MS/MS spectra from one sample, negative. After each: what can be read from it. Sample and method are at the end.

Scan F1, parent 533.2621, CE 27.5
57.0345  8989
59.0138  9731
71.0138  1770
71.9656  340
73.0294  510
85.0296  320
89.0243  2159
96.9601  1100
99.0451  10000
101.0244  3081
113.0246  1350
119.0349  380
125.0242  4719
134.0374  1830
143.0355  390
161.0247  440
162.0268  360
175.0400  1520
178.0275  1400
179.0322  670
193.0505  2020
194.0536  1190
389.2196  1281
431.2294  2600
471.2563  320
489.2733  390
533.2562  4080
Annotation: The ion is C25H41O12-. (p = 1.00).
Peaks:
533.2562 C25H41O12- (precursor)
431.2294 C21H35O9-
389.2196 C19H33O8-
193.0505 C10H9O4-
178.0275 C9H6O4-•
175.0400 C10H7O3-
161.0247 C9H5O3-
134.0374 C8H6O2-•
125.0242 C6H5O3-
113.0246 C5H5O3-
101.0244 C4H5O3-
99.0451 C5H7O2-
89.0243 C3H5O3-
73.0294 C3H5O2-
71.0138 C3H3O2-
59.0138 C2H3O2-
57.0345 C3H5O-

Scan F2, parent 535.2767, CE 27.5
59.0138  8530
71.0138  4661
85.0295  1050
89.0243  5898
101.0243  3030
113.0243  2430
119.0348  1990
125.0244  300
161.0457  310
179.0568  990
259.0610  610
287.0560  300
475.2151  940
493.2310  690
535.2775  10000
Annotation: C25H43O12-; most likely C25H44O12 as [M-H]-. No structure assigned. (p = 0.97).
Peaks:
535.2775 C25H43O12- (precursor)
493.2310 C22H37O12-
259.0610 C14H11O5-
179.0568 C6H11O6-
119.0348 C4H7O4-
113.0243 C5H5O3-
101.0243 C4H5O3-
89.0243 C3H5O3-
85.0295 C4H5O2-
71.0138 C3H3O2-
59.0138 C2H3O2-

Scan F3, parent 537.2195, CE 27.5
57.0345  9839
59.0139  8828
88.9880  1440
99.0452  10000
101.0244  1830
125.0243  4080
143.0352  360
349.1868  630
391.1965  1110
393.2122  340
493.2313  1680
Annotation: The ion is C23H37O14-. (p = 0.99).
Peaks:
493.2313 C22H37O12-
349.1868 C16H29O8-
125.0243 C6H5O3-
101.0244 C4H5O3-
99.0452 C5H7O2-
88.9880 C2HO4-
59.0139 C2H3O2-
57.0345 C3H5O-

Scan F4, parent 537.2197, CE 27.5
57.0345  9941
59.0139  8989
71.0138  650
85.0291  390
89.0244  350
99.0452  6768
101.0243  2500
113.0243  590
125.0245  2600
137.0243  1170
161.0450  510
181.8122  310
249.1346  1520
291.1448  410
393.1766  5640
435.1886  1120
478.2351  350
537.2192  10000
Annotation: C23H37O14-; most likely C23H38O14 as [M-H]-. No structure assigned. (p = 0.94).
Peaks:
537.2192 C23H37O14- (precursor)
435.1886 C19H31O11-
393.1766 C17H29O10-
291.1448 C13H23O7-
249.1346 C11H21O6-
161.0450 C6H9O5-
137.0243 C7H5O3-
125.0245 C6H5O3-
113.0243 C5H5O3-
101.0243 C4H5O3-
99.0452 C5H7O2-
71.0138 C3H3O2-
59.0139 C2H3O2-
57.0345 C3H5O-

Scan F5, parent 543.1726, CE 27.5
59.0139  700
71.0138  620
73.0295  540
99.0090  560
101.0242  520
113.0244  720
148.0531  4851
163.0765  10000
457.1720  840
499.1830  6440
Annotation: C24H31O14-; most likely C24H32O14 as [M-H]-. No structure assigned. (p = 0.96).
Chance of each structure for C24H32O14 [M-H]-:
C=CCc1ccc(OC2OC(COC(=O)CC(=O)O)C(O)C(O)C2OC2OCC(O)(CO)C2O)c(OC)c1 (in silico), p=0.10
something else, p=0.90
Peaks:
499.1830 C23H31O12-
457.1720 C21H29O11-
163.0765 C10H11O2-
148.0531 C9H8O2-•
113.0244 C5H5O3-
101.0242 C4H5O3-
99.0090 C4H3O3-
73.0295 C3H5O2-
71.0138 C3H3O2-
59.0139 C2H3O2-

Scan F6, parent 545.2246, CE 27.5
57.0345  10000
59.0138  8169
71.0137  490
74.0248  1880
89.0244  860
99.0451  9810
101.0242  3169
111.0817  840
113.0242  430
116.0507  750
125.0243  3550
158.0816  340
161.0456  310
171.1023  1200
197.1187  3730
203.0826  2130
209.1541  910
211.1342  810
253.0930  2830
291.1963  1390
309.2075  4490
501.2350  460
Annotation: C25H37O13-; most likely C25H38O13 as [M-H]-. No structure assigned. (p = 0.93).
Peaks:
501.2350 C24H37O11-
309.2075 C18H29O4-
291.1963 C18H27O3-
253.0930 C9H17O8-
211.1342 C12H19O3-
209.1541 C13H21O2-
197.1187 C11H17O3-
171.1023 C9H15O3-
125.0243 C6H5O3-
113.0242 C5H5O3-
111.0817 C7H11O-
101.0242 C4H5O3-
99.0451 C5H7O2-
89.0244 C3H5O3-
71.0137 C3H3O2-
59.0138 C2H3O2-
57.0345 C3H5O-

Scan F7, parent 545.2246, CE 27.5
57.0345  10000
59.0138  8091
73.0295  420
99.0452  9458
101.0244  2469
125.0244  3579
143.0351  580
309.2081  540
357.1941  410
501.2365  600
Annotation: C25H37O13-; most likely C25H38O13 as [M-H]-. No structure assigned. (p = 0.96).
Peaks:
501.2365 C24H37O11-
309.2081 C18H29O4-
143.0351 C6H7O4-
125.0244 C6H5O3-
101.0244 C4H5O3-
99.0452 C5H7O2-
73.0295 C3H5O2-
59.0138 C2H3O2-
57.0345 C3H5O-

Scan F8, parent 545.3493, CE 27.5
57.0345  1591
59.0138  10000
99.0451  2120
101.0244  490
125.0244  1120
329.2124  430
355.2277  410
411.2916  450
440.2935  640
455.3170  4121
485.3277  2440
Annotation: The ion is C32H49O7-. (p = 0.97).
Peaks:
485.3277 C30H45O5-
455.3170 C29H43O4-
411.2916 C27H39O3-
355.2277 C23H31O3-
329.2124 C21H29O3-
125.0244 C6H5O3-
101.0244 C4H5O3-
99.0451 C5H7O2-
59.0138 C2H3O2-
57.0345 C3H5O-

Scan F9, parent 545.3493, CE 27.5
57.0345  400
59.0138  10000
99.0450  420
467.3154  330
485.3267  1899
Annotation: The ion is C32H49O7-. (p = 0.97).
Peaks:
485.3267 C30H45O5-
99.0450 C5H7O2-
59.0138 C2H3O2-
57.0345 C3H5O-

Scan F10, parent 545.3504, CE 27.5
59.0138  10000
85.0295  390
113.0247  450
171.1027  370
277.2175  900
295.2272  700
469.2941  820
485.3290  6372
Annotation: The ion is C32H49O7-. (p = 1.00).
Peaks:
485.3290 C30H45O5-
277.2175 C18H29O2-
113.0247 C5H5O3-
59.0138 C2H3O2-

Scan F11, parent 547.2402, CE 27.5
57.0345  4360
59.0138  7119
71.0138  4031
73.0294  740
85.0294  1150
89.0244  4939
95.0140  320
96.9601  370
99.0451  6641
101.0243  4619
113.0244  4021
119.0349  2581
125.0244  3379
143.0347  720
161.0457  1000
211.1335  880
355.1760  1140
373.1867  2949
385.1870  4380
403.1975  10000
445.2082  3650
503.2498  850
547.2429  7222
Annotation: C25H39O13-; most likely C25H40O13 as [M-H]-. No structure assigned. Class: Saccharolipids. (p = 0.97).
Peaks:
547.2429 C25H39O13- (precursor)
503.2498 C24H39O11-
445.2082 C21H33O10-
403.1975 C19H31O9-
385.1870 C19H29O8-
373.1867 C18H29O8-
355.1760 C18H27O7-
211.1335 C12H19O3-
161.0457 C6H9O5-
143.0347 C6H7O4-
125.0244 C6H5O3-
119.0349 C4H7O4-
113.0244 C5H5O3-
101.0243 C4H5O3-
99.0451 C5H7O2-
89.0244 C3H5O3-
85.0294 C4H5O2-
73.0294 C3H5O2-
71.0138 C3H3O2-
59.0138 C2H3O2-
57.0345 C3H5O-

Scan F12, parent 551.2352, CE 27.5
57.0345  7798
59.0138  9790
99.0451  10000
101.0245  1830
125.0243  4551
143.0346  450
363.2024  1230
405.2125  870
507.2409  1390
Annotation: The ion is C24H39O14-. (p = 0.97).
Peaks:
405.2125 C19H33O9-
363.2024 C17H31O8-
143.0346 C6H7O4-
125.0243 C6H5O3-
101.0245 C4H5O3-
99.0451 C5H7O2-
59.0138 C2H3O2-
57.0345 C3H5O-

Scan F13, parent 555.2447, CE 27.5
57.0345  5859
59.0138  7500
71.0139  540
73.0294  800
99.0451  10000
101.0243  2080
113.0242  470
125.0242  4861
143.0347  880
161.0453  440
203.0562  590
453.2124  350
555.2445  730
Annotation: The ion is C27H39O12-. (p = 1.00).
Peaks:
555.2445 C27H39O12- (precursor)
203.0562 C8H11O6-
161.0453 C6H9O5-
143.0347 C6H7O4-
125.0242 C6H5O3-
113.0242 C5H5O3-
101.0243 C4H5O3-
99.0451 C5H7O2-
73.0294 C3H5O2-
71.0139 C3H3O2-
59.0138 C2H3O2-
57.0345 C3H5O-

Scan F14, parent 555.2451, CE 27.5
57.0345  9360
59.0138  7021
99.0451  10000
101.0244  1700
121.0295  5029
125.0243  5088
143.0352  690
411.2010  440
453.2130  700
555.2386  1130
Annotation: C27H39O12-; most likely C27H40O12 as [M-H]-. No structure assigned. (p = 0.97).
Chance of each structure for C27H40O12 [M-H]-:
CC(C=CC1(O)C(C)=CC(=O)CC1(C)C)=CCOC1OC(COC(=O)CC(C)(O)CC(=O)O)C(O)C(O)C1O (in silico), p=0.15
something else, p=0.85
Peaks:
453.2130 C23H33O9-
143.0352 C6H7O4-
125.0243 C6H5O3-
121.0295 C7H5O2-
101.0244 C4H5O3-
99.0451 C5H7O2-
59.0138 C2H3O2-
57.0345 C3H5O-

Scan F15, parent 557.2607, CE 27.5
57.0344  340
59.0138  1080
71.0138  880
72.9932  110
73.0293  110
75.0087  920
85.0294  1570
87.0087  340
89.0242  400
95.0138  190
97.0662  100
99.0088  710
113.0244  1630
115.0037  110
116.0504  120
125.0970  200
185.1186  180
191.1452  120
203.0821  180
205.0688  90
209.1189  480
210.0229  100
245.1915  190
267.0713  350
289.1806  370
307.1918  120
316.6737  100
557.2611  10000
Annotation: The ion is C27H41O12-. (p = 1.00).
Peaks:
557.2611 C27H41O12- (precursor)
307.1918 C18H27O4-
289.1806 C18H25O3-
245.1915 C17H25O-
209.1189 C12H17O3-
191.1452 C13H19O-
185.1186 C10H17O3-
125.0970 C8H13O-
115.0037 C4H3O4-
113.0244 C5H5O3-
99.0088 C4H3O3-
97.0662 C6H9O-
95.0138 C5H3O2-
89.0242 C3H5O3-
87.0087 C3H3O3-
85.0294 C4H5O2-
75.0087 C2H3O3-
73.0293 C3H5O2-
72.9932 C2HO3-
71.0138 C3H3O2-
59.0138 C2H3O2-
57.0344 C3H5O-

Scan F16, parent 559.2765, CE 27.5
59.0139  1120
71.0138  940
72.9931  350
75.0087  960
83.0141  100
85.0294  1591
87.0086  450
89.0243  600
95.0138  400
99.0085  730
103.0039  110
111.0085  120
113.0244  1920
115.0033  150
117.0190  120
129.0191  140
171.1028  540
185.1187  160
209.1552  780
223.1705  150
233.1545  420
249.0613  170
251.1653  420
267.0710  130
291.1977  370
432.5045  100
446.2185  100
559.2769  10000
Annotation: The ion is C27H43O12-. (p = 1.00).
Peaks:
559.2769 C27H43O12- (precursor)
291.1977 C18H27O3-
251.1653 C15H23O3-
249.0613 C9H13O8-
233.1545 C15H21O2-
223.1705 C14H23O2-
209.1552 C13H21O2-
185.1187 C10H17O3-
171.1028 C9H15O3-
129.0191 C5H5O4-
117.0190 C4H5O4-
115.0033 C4H3O4-
113.0244 C5H5O3-
111.0085 C5H3O3-
103.0039 C3H3O4-
99.0085 C4H3O3-
95.0138 C5H3O2-
89.0243 C3H5O3-
87.0086 C3H3O3-
85.0294 C4H5O2-
83.0141 C4H3O2-
75.0087 C2H3O3-
72.9931 C2HO3-
71.0138 C3H3O2-
59.0139 C2H3O2-

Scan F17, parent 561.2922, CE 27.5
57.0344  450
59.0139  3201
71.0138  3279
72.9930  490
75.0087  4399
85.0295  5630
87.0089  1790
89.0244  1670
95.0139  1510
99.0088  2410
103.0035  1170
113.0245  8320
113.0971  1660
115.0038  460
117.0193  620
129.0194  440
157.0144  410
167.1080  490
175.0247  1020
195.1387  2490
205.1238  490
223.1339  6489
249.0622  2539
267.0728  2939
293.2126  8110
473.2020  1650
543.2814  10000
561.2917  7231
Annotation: The ion is C27H45O12-. (p = 1.00).
Peaks:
561.2917 C27H45O12- (precursor)
543.2814 C27H43O11-
473.2020 C22H33O11-
293.2126 C18H29O3-
267.0728 C9H15O9-
249.0622 C9H13O8-
223.1339 C13H19O3-
205.1238 C13H17O2-
195.1387 C12H19O2-
175.0247 C6H7O6-
167.1080 C10H15O2-
157.0144 C6H5O5-
129.0194 C5H5O4-
117.0193 C4H5O4-
115.0038 C4H3O4-
113.0971 C7H13O-
113.0245 C5H5O3-
103.0035 C3H3O4-
99.0088 C4H3O3-
95.0139 C5H3O2-
89.0244 C3H5O3-
87.0089 C3H3O3-
85.0295 C4H5O2-
75.0087 C2H3O3-
72.9930 C2HO3-
71.0138 C3H3O2-
59.0139 C2H3O2-
57.0344 C3H5O-

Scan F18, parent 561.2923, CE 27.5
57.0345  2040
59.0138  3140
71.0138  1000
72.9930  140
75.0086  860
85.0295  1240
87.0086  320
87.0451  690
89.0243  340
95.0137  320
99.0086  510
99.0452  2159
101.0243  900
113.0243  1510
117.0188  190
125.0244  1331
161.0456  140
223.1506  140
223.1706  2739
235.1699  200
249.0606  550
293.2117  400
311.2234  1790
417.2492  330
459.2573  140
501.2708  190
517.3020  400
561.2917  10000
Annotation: C27H45O12-; most likely C27H46O12 as [M-H]-. No structure assigned. (p = 0.97).
Peaks:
561.2917 C27H45O12- (precursor)
517.3020 C26H45O10-
501.2708 C25H41O10-
417.2492 C21H37O8-
311.2234 C18H31O4-
293.2117 C18H29O3-
235.1699 C15H23O2-
223.1706 C14H23O2-
223.1506 C17H19-
161.0456 C6H9O5-
125.0244 C6H5O3-
117.0188 C4H5O4-
113.0243 C5H5O3-
101.0243 C4H5O3-
99.0452 C5H7O2-
99.0086 C4H3O3-
95.0137 C5H3O2-
89.0243 C3H5O3-
87.0451 C4H7O2-
87.0086 C3H3O3-
85.0295 C4H5O2-
75.0086 C2H3O3-
72.9930 C2HO3-
71.0138 C3H3O2-
59.0138 C2H3O2-
57.0345 C3H5O-

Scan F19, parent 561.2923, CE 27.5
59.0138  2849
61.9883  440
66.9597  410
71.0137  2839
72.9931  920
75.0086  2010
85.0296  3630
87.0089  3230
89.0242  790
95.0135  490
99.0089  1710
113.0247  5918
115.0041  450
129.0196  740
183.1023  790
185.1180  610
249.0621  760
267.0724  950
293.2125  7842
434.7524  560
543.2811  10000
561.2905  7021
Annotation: The ion is C27H45O12-. (p = 1.00).
Peaks:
561.2905 C27H45O12- (precursor)
543.2811 C27H43O11-
293.2125 C18H29O3-
267.0724 C9H15O9-
249.0621 C9H13O8-
185.1180 C10H17O3-
183.1023 C10H15O3-
129.0196 C5H5O4-
115.0041 C4H3O4-
113.0247 C5H5O3-
99.0089 C4H3O3-
95.0135 C5H3O2-
89.0242 C3H5O3-
87.0089 C3H3O3-
85.0296 C4H5O2-
75.0086 C2H3O3-
72.9931 C2HO3-
71.0137 C3H3O2-
59.0138 C2H3O2-

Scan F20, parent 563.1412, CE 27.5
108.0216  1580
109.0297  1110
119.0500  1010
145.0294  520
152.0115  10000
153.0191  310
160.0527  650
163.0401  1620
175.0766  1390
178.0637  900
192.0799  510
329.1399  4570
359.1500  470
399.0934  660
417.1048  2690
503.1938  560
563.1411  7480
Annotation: C26H27O14-; most likely C26H28O14 as [M-H]-. No structure assigned. (p = 0.93).
Chance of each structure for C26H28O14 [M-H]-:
O=C(C=Cc1ccc(O)cc1)OCC1(O)COC(OC2C(Oc3ccc(O)c(C(=O)O)c3)OCC(O)C2O)C1O (in silico), p=0.19
O=C(C=Cc1ccc(O)cc1)OC1(CO)COC(OC2C(Oc3ccc(O)c(C(=O)O)c3)OCC(O)C2O)C1O (in silico), p=0.03
something else, p=0.78
Peaks:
563.1411 C26H27O14- (precursor)
417.1048 C17H21O12-
399.0934 C17H19O11-
359.1500 C20H23O6-
329.1399 C19H21O5-
175.0766 C11H11O2-
163.0401 C9H7O3-
152.0115 C7H4O4-•
145.0294 C9H5O2-
119.0500 C8H7O-
109.0297 C6H5O2-
108.0216 C6H4O2-•

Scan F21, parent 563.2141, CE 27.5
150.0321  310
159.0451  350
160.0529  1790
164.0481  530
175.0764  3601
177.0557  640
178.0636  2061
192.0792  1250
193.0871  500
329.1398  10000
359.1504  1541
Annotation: C28H35O12-; most likely C28H36O12 as [M-H]-. No structure assigned. (p = 0.97).
Chance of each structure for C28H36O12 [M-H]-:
COc1cc(CC2COC(c3ccc(OC4OC(COC(C)=O)C(O)C(O)C4O)c(OC)c3)C2CO)ccc1O, p=0.19
something else, p=0.81
Peaks:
359.1504 C20H23O6-
329.1398 C19H21O5-
193.0871 C11H13O3-
192.0792 C11H12O3-•
178.0636 C10H10O3-•
177.0557 C10H9O3-
175.0764 C11H11O2-
160.0529 C10H8O2-•

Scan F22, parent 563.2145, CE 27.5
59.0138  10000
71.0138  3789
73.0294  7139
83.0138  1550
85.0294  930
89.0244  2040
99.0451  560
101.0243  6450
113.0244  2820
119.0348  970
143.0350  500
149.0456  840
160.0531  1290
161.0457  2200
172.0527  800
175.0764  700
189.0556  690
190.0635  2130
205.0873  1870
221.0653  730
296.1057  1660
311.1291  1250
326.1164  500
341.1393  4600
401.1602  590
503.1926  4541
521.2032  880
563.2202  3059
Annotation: The ion is C28H35O12-. (p = 0.99).
Peaks:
563.2202 C28H35O12- (precursor)
521.2032 C26H33O11-
503.1926 C26H31O10-
401.1602 C22H25O7-
341.1393 C20H21O5-
311.1291 C19H19O4-
296.1057 C18H16O4-•
205.0873 C12H13O3-
190.0635 C11H10O3-•
189.0556 C11H9O3-
175.0764 C11H11O2-
161.0457 C6H9O5-
160.0531 C10H8O2-•
149.0456 C5H9O5-
143.0350 C6H7O4-
119.0348 C4H7O4-
113.0244 C5H5O3-
101.0243 C4H5O3-
99.0451 C5H7O2-
89.0244 C3H5O3-
85.0294 C4H5O2-
83.0138 C4H3O2-
73.0294 C3H5O2-
71.0138 C3H3O2-
59.0138 C2H3O2-

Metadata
Species named by the depositors: Astragalus membranaceus
Instrument: Q Exactive
Title: Reference metabolome of Astragalus membranaceus, several tissues, redundant spectra removed
